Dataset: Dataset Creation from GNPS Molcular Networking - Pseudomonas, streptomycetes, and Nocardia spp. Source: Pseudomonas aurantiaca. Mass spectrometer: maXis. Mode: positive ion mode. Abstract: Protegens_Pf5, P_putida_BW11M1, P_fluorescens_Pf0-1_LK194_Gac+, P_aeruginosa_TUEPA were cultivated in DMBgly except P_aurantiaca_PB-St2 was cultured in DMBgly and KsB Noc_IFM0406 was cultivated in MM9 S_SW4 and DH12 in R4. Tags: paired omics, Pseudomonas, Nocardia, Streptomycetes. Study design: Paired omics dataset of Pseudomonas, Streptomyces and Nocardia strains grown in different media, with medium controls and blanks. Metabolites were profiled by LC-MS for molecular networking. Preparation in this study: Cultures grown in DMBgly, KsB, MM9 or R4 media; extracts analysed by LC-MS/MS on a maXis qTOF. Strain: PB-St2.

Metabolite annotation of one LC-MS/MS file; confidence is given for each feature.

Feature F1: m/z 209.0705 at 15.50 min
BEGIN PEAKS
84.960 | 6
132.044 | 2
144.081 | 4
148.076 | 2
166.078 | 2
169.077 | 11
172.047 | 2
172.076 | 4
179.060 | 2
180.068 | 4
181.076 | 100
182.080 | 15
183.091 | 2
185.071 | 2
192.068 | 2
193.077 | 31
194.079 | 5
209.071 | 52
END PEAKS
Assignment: Ion C13H9N2O+, likely [M+H]+ of C13H8N2O; structure open.
Peak formulas, by exact mass: 209.071 C13H9N2O+ precursor; 181.076 C12H9N2+ (CO lost)

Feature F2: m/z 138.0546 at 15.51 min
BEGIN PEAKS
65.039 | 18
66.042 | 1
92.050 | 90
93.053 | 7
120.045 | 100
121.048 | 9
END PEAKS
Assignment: Composition C7H8NO2+; not identified further. Class: Benzene and substituted derivatives.
Peak formulas, by exact mass: 120.045 C7H6NO+ (H2O lost); 92.050 C6H6N+ (CH2O2 lost); 65.039 C5H5+ (C2H3NO2 lost)

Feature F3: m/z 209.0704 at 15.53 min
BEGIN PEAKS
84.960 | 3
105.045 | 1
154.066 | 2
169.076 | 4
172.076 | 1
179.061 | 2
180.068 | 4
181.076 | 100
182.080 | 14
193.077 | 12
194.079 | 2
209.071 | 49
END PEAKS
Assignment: Composition C13H9N2O+; not identified further.
Peak formulas, by exact mass: 209.071 C13H9N2O+ precursor; 181.076 C12H9N2+ (CO lost)

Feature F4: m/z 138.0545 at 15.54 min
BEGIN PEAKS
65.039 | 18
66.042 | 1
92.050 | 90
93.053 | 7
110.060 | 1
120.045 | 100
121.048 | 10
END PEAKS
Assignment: Composition C7H8NO2+; not identified further. Class: Benzene and substituted derivatives.
Peak formulas, by exact mass: 120.045 C7H6NO+ (H2O lost); 92.050 C6H6N+ (CH2O2 lost); 65.039 C5H5+ (C2H3NO2 lost)

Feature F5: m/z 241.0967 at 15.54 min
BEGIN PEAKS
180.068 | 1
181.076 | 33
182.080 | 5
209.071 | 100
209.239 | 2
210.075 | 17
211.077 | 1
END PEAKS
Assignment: Ion C14H13N2O2+, likely [M+H]+ of C14H12N2O2; structure open.
Peak formulas, by exact mass: 209.071 C13H9N2O+ (CH4O lost); 181.076 C12H9N2+ (C2H4O2 lost)
Possible structures for C14H12N2O2 [M+H]+ (probability): methyl 5,10-dihydrophenazine-1-carboxylate, COC(=O)c1cccc2c1Nc1ccccc1N2 (0.40); something else (0.60)

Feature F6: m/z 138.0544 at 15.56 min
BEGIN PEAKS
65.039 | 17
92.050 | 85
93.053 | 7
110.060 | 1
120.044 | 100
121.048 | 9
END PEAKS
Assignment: Composition C7H8NO2+; not identified further. Class: Benzene and substituted derivatives.
Peak formulas, by exact mass: 120.044 C7H6NO+ (H2O lost); 92.050 C6H6N+ (CH2O2 lost); 65.039 C5H5+ (C2H3NO2 lost)

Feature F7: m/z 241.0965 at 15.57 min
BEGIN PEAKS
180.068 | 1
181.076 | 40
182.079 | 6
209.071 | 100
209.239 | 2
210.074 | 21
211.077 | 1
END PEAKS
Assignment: Ion C14H13N2O2+, likely [M+H]+ of C14H12N2O2; structure open.
Peak formulas, by exact mass: 209.071 C13H9N2O+ (CH4O lost); 181.076 C12H9N2+ (C2H4O2 lost)
Possible structures for C14H12N2O2 [M+H]+ (probability): methyl 5,10-dihydrophenazine-1-carboxylate, COC(=O)c1cccc2c1Nc1ccccc1N2 (0.40); something else (0.60)

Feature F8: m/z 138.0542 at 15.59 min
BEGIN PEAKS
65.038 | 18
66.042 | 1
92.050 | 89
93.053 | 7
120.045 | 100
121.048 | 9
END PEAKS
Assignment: Composition C7H8NO2+; not identified further. Class: Benzene and substituted derivatives.
Peak formulas, by exact mass: 120.045 C7H6NO+ (H2O lost); 92.050 C6H6N+ (CH2O2 lost); 65.038 C5H5+ (C2H3NO2 lost)

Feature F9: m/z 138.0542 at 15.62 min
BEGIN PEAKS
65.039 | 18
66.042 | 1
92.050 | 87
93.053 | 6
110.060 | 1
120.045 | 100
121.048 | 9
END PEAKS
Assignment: Composition C7H8NO2+; not identified further. Class: Benzene and substituted derivatives.
Peak formulas, by exact mass: 120.045 C7H6NO+ (H2O lost); 92.050 C6H6N+ (CH2O2 lost); 65.039 C5H5+ (C2H3NO2 lost)

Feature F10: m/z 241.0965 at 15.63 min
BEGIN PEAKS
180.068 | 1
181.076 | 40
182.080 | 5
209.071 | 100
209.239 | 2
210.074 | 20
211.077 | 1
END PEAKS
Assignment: Ion C14H13N2O2+, likely [M+H]+ of C14H12N2O2; structure open.
Peak formulas, by exact mass: 209.071 C13H9N2O+ (CH4O lost); 181.076 C12H9N2+ (C2H4O2 lost)
Possible structures for C14H12N2O2 [M+H]+ (probability): methyl 5,10-dihydrophenazine-1-carboxylate, COC(=O)c1cccc2c1Nc1ccccc1N2 (0.40); something else (0.60)

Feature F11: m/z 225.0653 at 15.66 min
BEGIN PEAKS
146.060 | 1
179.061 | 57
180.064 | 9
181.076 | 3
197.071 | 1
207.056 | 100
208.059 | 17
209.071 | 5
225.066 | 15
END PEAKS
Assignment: [M+H]+ of C13H8N2O2: phenazine-1-carboxylic acid, O=C(O)c1cccc2nc3ccccc3nc12, or an isomer much like it. Class: Diazanaphthalenes.
Peak formulas, by exact mass: 225.066 C13H9N2O2+ precursor; 207.056 C13H7N2O+ (H2O lost); 179.061 C12H7N2+ (CH2O2 lost)
Possible structures for C13H8N2O2 [M+H]+ (probability): phenazine-1-carboxylic acid, O=C(O)c1cccc2nc3ccccc3nc12 (0.47); something else (0.53)

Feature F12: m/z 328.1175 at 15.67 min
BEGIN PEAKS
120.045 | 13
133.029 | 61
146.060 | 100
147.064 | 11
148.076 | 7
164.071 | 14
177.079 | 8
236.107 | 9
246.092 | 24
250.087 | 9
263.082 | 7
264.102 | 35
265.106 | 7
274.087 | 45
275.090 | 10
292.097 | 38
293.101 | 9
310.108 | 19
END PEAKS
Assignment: Ion C18H18NO5+, likely [M+H]+ of C18H17NO5; structure open.
Peak formulas, by exact mass: 310.108 C18H16NO4+ (H2O lost); 292.097 C18H14NO3+ (2 H2O lost); 274.087 C18H12NO2+ (3 H2O lost); 264.102 C17H14NO2+ (CH2O2 + H2O lost); 250.087 C16H12NO2+ (C2H6O3 lost); 246.092 C17H12NO+ (CH6O4 lost); 236.107 C16H14NO+ (C2H4O4 lost); 164.071 C9H10NO2+; 148.076 C9H10NO+; 146.060 C9H8NO+; 133.029 C8H5O2+; 120.045 C7H6NO+

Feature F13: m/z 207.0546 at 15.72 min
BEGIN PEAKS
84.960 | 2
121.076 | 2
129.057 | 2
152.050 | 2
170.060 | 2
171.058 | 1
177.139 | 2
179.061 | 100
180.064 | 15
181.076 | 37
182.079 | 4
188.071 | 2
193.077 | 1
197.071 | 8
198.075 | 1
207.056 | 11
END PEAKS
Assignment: Composition C13H7N2O+; not identified further.
Peak formulas, by exact mass: 207.056 C13H7N2O+ precursor; 179.061 C12H7N2+ (CO lost)

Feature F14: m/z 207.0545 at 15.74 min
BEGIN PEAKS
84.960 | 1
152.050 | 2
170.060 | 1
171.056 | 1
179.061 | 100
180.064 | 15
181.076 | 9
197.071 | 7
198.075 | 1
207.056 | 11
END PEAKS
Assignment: Composition C13H7N2O+; not identified further.
Peak formulas, by exact mass: 207.056 C13H7N2O+ precursor; 179.061 C12H7N2+ (CO lost)

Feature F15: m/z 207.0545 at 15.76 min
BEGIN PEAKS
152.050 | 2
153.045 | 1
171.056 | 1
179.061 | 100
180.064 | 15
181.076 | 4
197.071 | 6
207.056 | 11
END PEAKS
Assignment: Composition C13H7N2O+; not identified further.
Peak formulas, by exact mass: 207.056 C13H7N2O+ precursor; 179.061 C12H7N2+ (CO lost)

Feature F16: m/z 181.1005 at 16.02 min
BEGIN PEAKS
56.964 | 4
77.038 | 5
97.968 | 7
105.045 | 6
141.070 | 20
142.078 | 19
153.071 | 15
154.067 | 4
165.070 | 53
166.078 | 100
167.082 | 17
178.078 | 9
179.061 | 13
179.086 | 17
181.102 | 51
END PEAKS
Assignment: Composition C14H13+; not identified further.
Peak formulas, by exact mass: 181.102 C14H13+ precursor; 166.078 C13H10+•; 165.070 C13H9+ (CH4 lost); 153.071 C12H9+ (C2H4 lost); 142.078 C11H10+•; 141.070 C11H9+ (C3H4 lost); 77.038 C6H5+

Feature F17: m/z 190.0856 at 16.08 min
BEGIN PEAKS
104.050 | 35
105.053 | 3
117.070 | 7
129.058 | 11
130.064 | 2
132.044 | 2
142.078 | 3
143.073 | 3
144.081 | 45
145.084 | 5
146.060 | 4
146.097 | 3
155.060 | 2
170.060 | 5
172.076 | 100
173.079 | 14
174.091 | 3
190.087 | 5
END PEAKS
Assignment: Composition C11H12NO2+; not identified further.
Peak formulas, by exact mass: 190.087 C11H12NO2+ precursor; 172.076 C11H10NO+ (H2O lost); 146.060 C9H8NO+ (C2H4O lost); 144.081 C10H10N+ (CH2O2 lost); 129.058 C9H7N+•; 117.070 C9H9+ (C2H3NO2 lost); 104.050 C7H6N+ (C4H6O2 lost)

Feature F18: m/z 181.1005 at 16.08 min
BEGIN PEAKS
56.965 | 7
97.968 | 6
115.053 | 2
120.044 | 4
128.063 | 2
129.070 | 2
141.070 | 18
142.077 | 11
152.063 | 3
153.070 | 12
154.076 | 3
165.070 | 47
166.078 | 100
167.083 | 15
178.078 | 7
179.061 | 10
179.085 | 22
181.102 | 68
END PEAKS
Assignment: Composition C14H13+; not identified further.
Peak formulas, by exact mass: 181.102 C14H13+ precursor; 166.078 C13H10+•; 165.070 C13H9+ (CH4 lost); 153.070 C12H9+ (C2H4 lost); 142.077 C11H10+•; 141.070 C11H9+ (C3H4 lost)

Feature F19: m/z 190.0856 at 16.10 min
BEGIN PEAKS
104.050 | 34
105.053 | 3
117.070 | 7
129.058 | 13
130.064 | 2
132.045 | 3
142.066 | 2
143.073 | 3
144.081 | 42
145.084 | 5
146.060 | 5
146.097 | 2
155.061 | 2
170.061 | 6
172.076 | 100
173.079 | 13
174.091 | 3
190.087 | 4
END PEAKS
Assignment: Ion C11H12NO2+, likely [M+H]+ of C11H11NO2; structure open.
Peak formulas, by exact mass: 190.087 C11H12NO2+ precursor; 172.076 C11H10NO+ (H2O lost); 146.060 C9H8NO+ (C2H4O lost); 144.081 C10H10N+ (CH2O2 lost); 129.058 C9H7N+•; 117.070 C9H9+ (C2H3NO2 lost); 104.050 C7H6N+ (C4H6O2 lost)

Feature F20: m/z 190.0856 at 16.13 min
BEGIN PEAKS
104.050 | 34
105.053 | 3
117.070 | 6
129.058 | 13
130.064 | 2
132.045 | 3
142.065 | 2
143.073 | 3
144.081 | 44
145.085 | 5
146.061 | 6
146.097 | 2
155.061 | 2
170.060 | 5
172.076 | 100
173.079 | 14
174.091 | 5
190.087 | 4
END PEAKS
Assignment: Ion C11H12NO2+, likely [M+H]+ of C11H11NO2; structure open.
Peak formulas, by exact mass: 190.087 C11H12NO2+ precursor; 172.076 C11H10NO+ (H2O lost); 146.061 C9H8NO+ (C2H4O lost); 144.081 C10H10N+ (CH2O2 lost); 129.058 C9H7N+•; 117.070 C9H9+ (C2H3NO2 lost); 104.050 C7H6N+ (C4H6O2 lost)

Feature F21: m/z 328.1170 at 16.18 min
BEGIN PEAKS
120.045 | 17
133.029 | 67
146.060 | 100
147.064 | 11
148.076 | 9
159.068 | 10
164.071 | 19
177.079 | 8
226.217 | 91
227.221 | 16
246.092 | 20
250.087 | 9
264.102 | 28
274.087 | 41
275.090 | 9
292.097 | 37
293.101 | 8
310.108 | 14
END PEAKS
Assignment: Ion C18H18NO5+, likely [M+H]+ of C18H17NO5; structure open.
Peak formulas, by exact mass: 310.108 C18H16NO4+ (H2O lost); 292.097 C18H14NO3+ (2 H2O lost); 274.087 C18H12NO2+ (3 H2O lost); 264.102 C17H14NO2+ (CH2O2 + H2O lost); 250.087 C16H12NO2+ (C2H6O3 lost); 246.092 C17H12NO+ (CH6O4 lost); 164.071 C9H10NO2+; 159.068 C10H9NO+•; 148.076 C9H10NO+; 146.060 C9H8NO+; 133.029 C8H5O2+; 120.045 C7H6NO+

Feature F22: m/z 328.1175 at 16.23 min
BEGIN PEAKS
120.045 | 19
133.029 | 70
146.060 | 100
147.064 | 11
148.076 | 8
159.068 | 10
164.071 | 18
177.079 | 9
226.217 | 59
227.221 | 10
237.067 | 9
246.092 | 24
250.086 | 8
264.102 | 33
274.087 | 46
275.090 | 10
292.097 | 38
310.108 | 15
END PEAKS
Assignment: Ion C18H18NO5+, likely [M+H]+ of C18H17NO5; structure open.
Peak formulas, by exact mass: 310.108 C18H16NO4+ (H2O lost); 292.097 C18H14NO3+ (2 H2O lost); 274.087 C18H12NO2+ (3 H2O lost); 264.102 C17H14NO2+ (CH2O2 + H2O lost); 250.086 C16H12NO2+ (C2H6O3 lost); 246.092 C17H12NO+ (CH6O4 lost); 164.071 C9H10NO2+; 148.076 C9H10NO+; 146.060 C9H8NO+; 133.029 C8H5O2+; 120.045 C7H6NO+

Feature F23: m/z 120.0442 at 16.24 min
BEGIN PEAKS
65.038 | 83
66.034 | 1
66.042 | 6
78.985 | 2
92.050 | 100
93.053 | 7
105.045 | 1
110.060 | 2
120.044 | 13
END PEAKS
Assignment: Composition C7H6NO+; not identified further. Co-elutes with F21, which gives this ion as a fragment: possibly formed in the source.
Peak formulas, by exact mass: 120.044 C7H6NO+ precursor; 92.050 C6H6N+ (CO lost); 65.038 C5H5+ (C2HNO lost)

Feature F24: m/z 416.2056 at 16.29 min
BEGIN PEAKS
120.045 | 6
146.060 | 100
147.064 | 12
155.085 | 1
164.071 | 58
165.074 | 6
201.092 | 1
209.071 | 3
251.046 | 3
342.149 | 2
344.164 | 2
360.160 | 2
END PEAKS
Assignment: Not annotated.

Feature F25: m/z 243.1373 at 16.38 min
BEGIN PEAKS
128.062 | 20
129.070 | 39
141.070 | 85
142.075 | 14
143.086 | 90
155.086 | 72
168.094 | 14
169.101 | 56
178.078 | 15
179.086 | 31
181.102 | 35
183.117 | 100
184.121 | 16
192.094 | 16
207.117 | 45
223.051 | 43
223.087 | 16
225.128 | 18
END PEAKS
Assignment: Composition C16H19O2+; not identified further.
Peak formulas, by exact mass: 225.128 C16H17O+ (H2O lost); 207.117 C16H15+ (2 H2O lost); 192.094 C15H12+•; 183.117 C14H15+ (C2H4O2 lost); 181.102 C14H13+ (C2H6O2 lost); 179.086 C14H11+ (C2H8O2 lost); 178.078 C14H10+•; 169.101 C13H13+ (C3H6O2 lost); 168.094 C13H12+•; 155.086 C12H11+ (C4H8O2 lost); 143.086 C11H11+; 141.070 C11H9+; 129.070 C10H9+; 128.062 C10H8+•

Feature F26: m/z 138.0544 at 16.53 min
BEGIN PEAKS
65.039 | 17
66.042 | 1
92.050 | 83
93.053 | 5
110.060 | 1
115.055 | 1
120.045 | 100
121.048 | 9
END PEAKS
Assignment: Composition C7H8NO2+; not identified further. Class: Benzene and substituted derivatives.
Peak formulas, by exact mass: 120.045 C7H6NO+ (H2O lost); 92.050 C6H6N+ (CH2O2 lost); 65.039 C5H5+ (C2H3NO2 lost)

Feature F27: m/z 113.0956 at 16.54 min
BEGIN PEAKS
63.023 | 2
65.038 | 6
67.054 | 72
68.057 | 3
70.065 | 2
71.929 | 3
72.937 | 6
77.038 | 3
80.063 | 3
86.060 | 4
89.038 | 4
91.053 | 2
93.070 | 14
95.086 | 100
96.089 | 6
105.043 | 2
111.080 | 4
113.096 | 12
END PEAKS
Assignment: Ion C7H13O+, likely [M+H]+ of C7H12O; structure open.
Peak formulas, by exact mass: 113.096 C7H13O+ precursor; 95.086 C7H11+ (H2O lost); 67.054 C5H7+ (C2H6O lost); 65.038 C5H5+ (C2H8O lost)

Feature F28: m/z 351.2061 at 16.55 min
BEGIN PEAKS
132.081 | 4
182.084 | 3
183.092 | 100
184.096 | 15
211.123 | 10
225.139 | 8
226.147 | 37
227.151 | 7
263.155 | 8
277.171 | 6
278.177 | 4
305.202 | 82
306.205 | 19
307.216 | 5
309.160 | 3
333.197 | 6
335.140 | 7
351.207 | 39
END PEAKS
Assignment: Ion C22H27N2O2+, likely [M+H]+ of C22H26N2O2; structure open.
Peak formulas, by exact mass: 351.207 C22H27N2O2+ precursor; 333.197 C22H25N2O+ (H2O lost); 307.216 C21H27N2+ (CO2 lost); 305.202 C21H25N2+ (CH2O2 lost); 277.171 C19H21N2+ (C3H6O2 lost); 263.155 C18H19N2+ (C4H8O2 lost); 226.147 C15H18N2+•; 225.139 C15H17N2+; 211.123 C14H15N2+; 183.092 C12H11N2+

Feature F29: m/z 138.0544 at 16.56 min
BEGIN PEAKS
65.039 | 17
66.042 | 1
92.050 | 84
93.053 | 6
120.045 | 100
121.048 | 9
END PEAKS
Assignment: Composition C7H8NO2+; not identified further. Class: Benzene and substituted derivatives.
Peak formulas, by exact mass: 120.045 C7H6NO+ (H2O lost); 92.050 C6H6N+ (CH2O2 lost); 65.039 C5H5+ (C2H3NO2 lost)
